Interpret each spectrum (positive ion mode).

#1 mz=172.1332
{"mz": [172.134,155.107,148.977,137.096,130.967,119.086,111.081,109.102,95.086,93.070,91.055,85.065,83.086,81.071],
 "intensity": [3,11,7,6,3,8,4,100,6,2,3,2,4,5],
 "assignment": ["C9H18NO2+ (precursor)","C9H15O2+ (loss of NH3)","","C9H13O+ (loss of H2O + NH3)","","C9H11+ (loss of 2 H2O + NH3)","","C8H13+ (loss of CH5NO2)","C7H11+ (loss of C2H7NO2)","","","","C6H11+ (loss of C3H7NO2)","C6H9+ (loss of C3H9NO2)"]}
Call: The ion is C9H18NO2+. Retention time: 4.1 min.

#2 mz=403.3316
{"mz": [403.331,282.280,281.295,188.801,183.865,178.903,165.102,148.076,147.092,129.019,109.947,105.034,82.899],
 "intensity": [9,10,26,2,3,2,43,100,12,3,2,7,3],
 "assignment": ["C25H43N2O2+ (precursor)","C18H36NO+","C18H37N2+","","","","C9H13N2O+","C9H10NO+","C9H11N2+","","","C7H5O+",""]}
Call: C25H43N2O2+; most likely C25H42N2O2 as [M+H]+. No structure assigned. Likely class: Benzene and substituted derivatives. Retention time: 11.3 min.

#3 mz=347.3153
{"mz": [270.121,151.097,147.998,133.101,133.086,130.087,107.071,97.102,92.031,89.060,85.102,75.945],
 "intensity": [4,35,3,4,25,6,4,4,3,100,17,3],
 "assignment": ["","C6H15O4+","","C10H13+","","","C4H11O3+","","","","C6H13+",""]}
Call: The ion is C20H43O4+. Likely class: Organooxygen compounds. Retention time: 11.4 min.

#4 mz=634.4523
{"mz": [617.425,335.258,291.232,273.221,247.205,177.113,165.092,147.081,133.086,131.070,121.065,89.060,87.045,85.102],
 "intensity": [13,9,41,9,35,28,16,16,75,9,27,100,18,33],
 "assignment": ["C33H61O10+ (loss of NH3)","C21H35O3+","C19H31O2+","C19H29O+","C17H27O+","C8H17O4+","C10H13O2+","C10H11O+","C6H13O3+","C6H11O3+","C8H9O+","C4H9O2+","C4H7O2+","C6H13+"]}
Call: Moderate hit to Nonoxynol-9, CCCCCCCCCc1ccc(OCCOCCOCCOCCOCCOCCOCCOCCOCCO)cc1; C33H60O10 as [M+NH4]+. The formula is firmer than the structure. Retention time: 10.6 min.

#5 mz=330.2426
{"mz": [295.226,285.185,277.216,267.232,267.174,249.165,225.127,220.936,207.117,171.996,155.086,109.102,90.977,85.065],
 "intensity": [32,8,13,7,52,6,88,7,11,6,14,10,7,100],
 "assignment": ["","C19H25O2+ (loss of C2H7N)","C18H29O2+ (loss of C3H3N)","","C19H23O+ (loss of C2H9NO)","C19H21+ (loss of C2H11NO2)","","","","","C12H11+","C8H13+","","C5H9O+"]}
Call: C21H32NO2+; most likely C21H28O2 as [M+NH4]+. No structure assigned. Retention time: 10.1 min.
Candidates for C21H28O2 [M+NH4]+, with the chance of each: dydrogesterone, CC(=O)C1CCC2C3C=CC4=CC(=O)CCC4(C)C3CCC12C: 0.11; something else: 0.89

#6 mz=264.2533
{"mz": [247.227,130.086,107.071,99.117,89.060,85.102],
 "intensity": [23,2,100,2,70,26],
 "assignment": ["C14H31O3+ (loss of NH3)","","C4H11O3+","","","C6H13+"]}
Call: C14H34NO3+; most likely C14H30O3 as [M+NH4]+. No structure assigned. Retention time: 10.4 min.
Candidates for C14H30O3 [M+NH4]+, with the chance of each: 2-(2-decoxyethoxy)ethanol, CCCCCCCCCCOCCOCCO: 0.30; 2-[2-(8-methylnonoxy)ethoxy]ethanol, CC(C)CCCCCCCOCCOCCO: 0.07; something else: 0.63

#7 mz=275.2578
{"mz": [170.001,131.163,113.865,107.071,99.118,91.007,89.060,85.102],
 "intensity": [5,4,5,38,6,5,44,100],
 "assignment": ["","","","C4H11O3+","C7H15+","","","C6H13+"]}
Call: C16H35O3+; most likely C16H34O3 as [M+H]+. No structure assigned. Retention time: 10.7 min.
Candidates for C16H34O3 [M+H]+, with the chance of each: 2-(2-dodecoxyethoxy)ethanol, CCCCCCCCCCCCOCCOCCO: 0.30; something else: 0.70

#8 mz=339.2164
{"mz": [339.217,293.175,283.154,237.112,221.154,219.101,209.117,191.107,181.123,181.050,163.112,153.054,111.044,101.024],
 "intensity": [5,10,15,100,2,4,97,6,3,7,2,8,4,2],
 "assignment": ["C19H31O5+ (precursor)","C17H25O4+ (loss of C2H6O)","C15H23O5+ (loss of C4H8)","C13H17O4+","","","C12H17O3+","C12H15O2+","","C9H9O4+","","C8H9O3+","",""]}
Call: C19H31O5+; most likely C19H30O5 as [M+H]+. No structure assigned. Retention time: 10.3 min.

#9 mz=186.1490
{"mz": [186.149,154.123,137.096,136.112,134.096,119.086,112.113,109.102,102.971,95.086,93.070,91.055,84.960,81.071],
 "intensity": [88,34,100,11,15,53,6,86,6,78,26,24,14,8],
 "assignment": ["C10H20NO2+ (precursor)","C9H16NO+ (loss of CH4O)","C9H13O+ (loss of CH7NO)","C9H14N+ (loss of CH6O2)","C9H12N+ (loss of CH8O2)","C9H11+ (loss of CH9NO2)","C7H14N+ (loss of C3H6O2)","C8H13+ (loss of C2H7NO2)","","C7H11+ (loss of C3H9NO2)","C7H9+ (loss of C3H11NO2)","C7H7+ (loss of C3H13NO2)","","C6H9+"]}
Call: The ion is C10H20NO2+. Retention time: 5.7 min.

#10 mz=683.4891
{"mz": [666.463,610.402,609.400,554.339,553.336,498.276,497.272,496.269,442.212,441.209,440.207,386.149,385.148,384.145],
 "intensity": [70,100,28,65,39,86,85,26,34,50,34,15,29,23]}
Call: Unassigned. Retention time: 11.0 min.

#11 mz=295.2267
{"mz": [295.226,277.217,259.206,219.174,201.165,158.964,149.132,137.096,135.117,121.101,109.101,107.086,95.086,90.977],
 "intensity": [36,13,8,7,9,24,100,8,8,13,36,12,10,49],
 "assignment": ["C18H31O3+ (precursor)","C18H29O2+ (loss of H2O)","C18H27O+ (loss of 2 H2O)","C15H23O+ (loss of C3H8O2)","C15H21+ (loss of C3H10O3)","","C11H17+","C9H13O+","C10H15+","C9H13+","C8H13+","C8H11+","C7H11+",""]}
Call: The ion is C18H31O3+. Retention time: 10.1 min.

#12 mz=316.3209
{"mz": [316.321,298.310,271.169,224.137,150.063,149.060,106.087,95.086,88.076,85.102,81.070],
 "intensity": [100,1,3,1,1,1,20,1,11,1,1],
 "assignment": ["C19H42NO2+ (precursor)","C19H40NO+ (loss of H2O)","","","","","","","","C6H13+","C6H9+"]}
Call: The ion is C19H42NO2+. Retention time: 10.0 min.

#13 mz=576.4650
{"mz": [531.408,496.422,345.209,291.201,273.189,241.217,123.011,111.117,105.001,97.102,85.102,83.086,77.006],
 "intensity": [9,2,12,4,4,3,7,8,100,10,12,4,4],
 "assignment": ["C30H59O5S+ (loss of C2H7N)","","","C15H31O3S+","C15H29O2S+","","C3H7O3S+","C8H15+","C3H5O2S+","C7H13+","C6H13+","C6H11+","C2H5OS+"]}
Call: C32H66NO5S+; most likely C32H62O5S as [M+NH4]+. No structure assigned. Retention time: 11.3 min.

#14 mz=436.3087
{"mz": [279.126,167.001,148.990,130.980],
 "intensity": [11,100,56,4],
 "assignment": ["C12H23O5S+","C4H7O5S+","C4H5O4S+","C4H3O3S+"]}
Call: Ion formula probably C22H46NO5S+. Retention time: 11.0 min.

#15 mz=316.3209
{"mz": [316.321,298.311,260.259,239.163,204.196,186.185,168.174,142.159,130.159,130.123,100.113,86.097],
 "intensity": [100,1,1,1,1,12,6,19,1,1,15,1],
 "assignment": ["C19H42NO2+ (precursor)","C19H40NO+ (loss of H2O)","","","","C11H24NO+","C11H22N+","C9H20N+","","C7H16NO+","C6H14N+",""]}
Call: C19H42NO2+; most likely C19H41NO2 as [M+H]+. No structure assigned. Retention time: 9.6 min.
Candidates for C19H41NO2 [M+H]+, with the chance of each: 1-(dibutylamino)-3-octoxypropan-2-ol, CCCCCCCCOCC(O)CN(CCCC)CCCC: 0.41; something else: 0.59

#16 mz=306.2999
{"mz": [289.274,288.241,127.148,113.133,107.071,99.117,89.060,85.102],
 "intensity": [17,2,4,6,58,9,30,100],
 "assignment": ["C17H37O3+ (loss of NH3)","","","C8H17+","C4H11O3+","C7H15+","","C6H13+"]}
Call: C17H40NO3+; most likely C17H36O3 as [M+NH4]+. No structure assigned. Retention time: 10.9 min.
Candidates for C17H36O3 [M+NH4]+, with the chance of each: 2-(2-tridecoxyethoxy)ethanol, CCCCCCCCCCCCCOCCOCCO: 0.16; 2-[2-(11-methyldodecoxy)ethoxy]ethanol, CC(C)CCCCCCCCCCOCCOCCO: 0.08; CCC(C)CCCCCCCCCOCCOCCO (in silico): 0.03; something else: 0.73

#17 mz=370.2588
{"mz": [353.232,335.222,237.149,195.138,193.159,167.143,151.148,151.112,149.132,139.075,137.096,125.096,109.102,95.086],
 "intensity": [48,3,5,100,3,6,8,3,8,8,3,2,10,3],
 "assignment": ["C20H33O5+ (loss of NH3)","","C14H21O3+","C12H19O2+","","C11H19O+","C11H19+","","C11H17+","C8H11O2+","","","C8H13+",""]}
Call: C20H36NO5+; most likely C20H32O5 as [M+NH4]+. No structure assigned. Retention time: 10.4 min.

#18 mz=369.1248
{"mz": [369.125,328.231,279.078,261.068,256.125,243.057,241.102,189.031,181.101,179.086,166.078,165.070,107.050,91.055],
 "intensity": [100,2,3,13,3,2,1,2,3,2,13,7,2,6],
 "assignment": ["C21H22O4P+ (precursor)","","C14H16O4P+ (loss of C7H6)","C14H14O3P+","C20H16+•","","C19H13+","C7H10O4P+","C14H13+","C14H11+","C13H10+•","C13H9+","C7H7O+","C7H7+"]}
Call: The ion is C21H22O4P+. Likely class: Organic phosphoric acids and derivatives. Retention time: 10.8 min.

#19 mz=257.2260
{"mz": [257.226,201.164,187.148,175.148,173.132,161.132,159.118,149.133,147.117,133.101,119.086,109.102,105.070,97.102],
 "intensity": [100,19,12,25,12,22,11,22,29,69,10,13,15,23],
 "assignment": ["C19H29+ (precursor)","C15H21+ (loss of C4H8)","C14H19+ (loss of C5H10)","C13H19+ (loss of C6H10)","C13H17+ (loss of C6H12)","C12H17+ (loss of C7H12)","C12H15+ (loss of C7H14)","C11H17+","C11H15+","C10H13+","C9H11+","C8H13+","C8H9+","C7H13+"]}
Call: The ion is C19H29+. Retention time: 12.6 min.

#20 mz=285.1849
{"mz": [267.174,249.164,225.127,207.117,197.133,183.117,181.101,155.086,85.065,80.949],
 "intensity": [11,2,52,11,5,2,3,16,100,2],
 "assignment": ["C19H23O+ (loss of H2O)","","C16H17O+ (loss of C3H8O)","C16H15+ (loss of C3H10O2)","C15H17+ (loss of C4H8O2)","","","C12H11+","C5H9O+",""]}
Call: The ion is C19H25O2+. Retention time: 10.1 min.

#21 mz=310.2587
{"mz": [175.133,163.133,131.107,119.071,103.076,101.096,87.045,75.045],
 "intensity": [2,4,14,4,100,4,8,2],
 "assignment": ["","","C7H15O2+","C5H11O3+","C5H11O2+","","C4H7O2+",""]}
Call: C15H36NO5+; most likely C15H32O5 as [M+NH4]+. No structure assigned. Likely class: Organooxygen compounds. Retention time: 9.9 min.
Candidates for C15H32O5 [M+NH4]+, with the chance of each: CCCCOCCOCCOCOCCOCCCC (in silico): 0.19; something else: 0.81

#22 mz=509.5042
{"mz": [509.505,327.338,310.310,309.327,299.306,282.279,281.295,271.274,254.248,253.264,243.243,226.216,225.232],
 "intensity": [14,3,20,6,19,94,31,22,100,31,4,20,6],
 "assignment": ["C32H65N2O2+ (precursor)","","C20H40NO+","C20H41N2+","C18H39N2O+","C18H36NO+","C18H37N2+","C16H35N2O+","C16H32NO+","C16H33N2+","C14H31N2O+","C14H28NO+","C14H29N2+"]}
Call: C32H65N2O2+; most likely C32H64N2O2 as [M+H]+. No structure assigned. Likely class: Fatty Acyls. Retention time: 12.2 min.
Candidates for C32H64N2O2 [M+H]+, with the chance of each: N-[2-(tetradecanoylamino)ethyl]hexadecanamide, CCCCCCCCCCCCCCCC(=O)NCCNC(=O)CCCCCCCCCCCCC: 0.50; something else: 0.50

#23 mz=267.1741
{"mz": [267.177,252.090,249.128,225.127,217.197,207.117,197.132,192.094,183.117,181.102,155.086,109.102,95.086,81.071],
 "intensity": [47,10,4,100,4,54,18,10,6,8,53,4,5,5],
 "assignment": ["C19H23O+ (precursor)","","","C16H17O+ (loss of C3H6)","","C16H15+ (loss of C3H8O)","C15H17+ (loss of C4H6O)","C15H12+•","C14H15+ (loss of C5H8O)","C14H13+ (loss of C5H10O)","C12H11+","C8H13+","C7H11+","C6H9+"]}
Call: The ion is C19H23O+. Retention time: 10.1 min.

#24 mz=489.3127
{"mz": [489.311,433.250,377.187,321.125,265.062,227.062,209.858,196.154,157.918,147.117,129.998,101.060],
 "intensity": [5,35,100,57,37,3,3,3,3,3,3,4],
 "assignment": ["C29H46O4P+ (precursor)","C25H38O4P+ (loss of C4H8)","C21H30O4P+","C17H22O4P+","C13H14O4P+","","","","","","",""]}
Call: C29H46O4P+; most likely C29H45O4P as [M+H]+. No structure assigned. Retention time: 12.0 min.
Candidates for C29H45O4P [M+H]+, with the chance of each: bis(2,4-ditert-butylphenyl) methyl phosphate, COP(=O)(Oc1ccc(C(C)(C)C)cc1C(C)(C)C)Oc1ccc(C(C)(C)C)cc1C(C)(C)C: 0.30; Cc1cc(C(C)(C)C)c(OP(=O)(O)Oc2ccc(C(C)(C)C)cc2C(C)(C)C)c(C(C)(C)C)c1 (in silico): 0.08; something else: 0.62

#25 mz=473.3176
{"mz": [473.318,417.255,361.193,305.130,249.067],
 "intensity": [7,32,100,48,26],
 "assignment": ["C29H46O3P+ (precursor)","C25H38O3P+ (loss of C4H8)","C21H30O3P+","C17H22O3P+","C13H14O3P+"]}
Call: C29H46O3P+; most likely C29H45O3P as [M+H]+. No structure assigned. Retention time: 11.9 min.
Candidates for C29H45O3P [M+H]+, with the chance of each: CC(C)(C)c1ccc(OP(C)(=O)Oc2ccc(C(C)(C)C)cc2C(C)(C)C)c(C(C)(C)C)c1: 0.25; bis(2,4-ditert-butylphenyl) methyl phosphite, COP(Oc1ccc(C(C)(C)C)cc1C(C)(C)C)Oc1ccc(C(C)(C)C)cc1C(C)(C)C: 0.14; Cc1cc(C(C)(C)C)c(OP(O)Oc2ccc(C(C)(C)C)cc2C(C)(C)C)c(C(C)(C)C)c1: 0.11; something else: 0.50

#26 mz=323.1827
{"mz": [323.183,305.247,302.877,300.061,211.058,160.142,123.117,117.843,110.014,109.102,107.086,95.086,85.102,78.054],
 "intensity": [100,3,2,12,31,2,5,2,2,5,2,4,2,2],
 "assignment": ["C16H28NaO5+ (precursor)","","","","C8H12NaO5+","","C9H15+","","","C8H13+","C8H11+","C7H11+","C6H13+",""]}
Call: C16H28NaO5+; most likely C16H28O5 as [M+Na]+. No structure assigned. This ion alone may not settle the call. Retention time: 10.5 min.

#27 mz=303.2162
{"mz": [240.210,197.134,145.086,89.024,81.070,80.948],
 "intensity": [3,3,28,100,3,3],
 "assignment": ["","","C7H13O3+","C3H5O3+","",""]}
Call: C16H31O5+; most likely C16H30O5 as [M+H]+. No structure assigned. Retention time: 10.8 min.

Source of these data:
Source given for the study: environmental samples
Mass spectrometer: Q Exactive
Preparation in this study: Solid-phase extraction (PPL) of seawater DOM; 2D-LC with first-dimension fractionation, then reversed-phase LC-MS/MS on Q Exactive, acidic and basic conditions.
Study design: Marine dissolved organic matter from surface seawater at a pier was analysed by two-dimensional LC-MS/MS. Fractions from the first-dimension separation and pooled samples were measured, with blanks for background.
Setting: surface seawater, pier
Method: acidic mobile phase
Material: seawater dissolved organic matter
Project: 2D-DOM I
Repository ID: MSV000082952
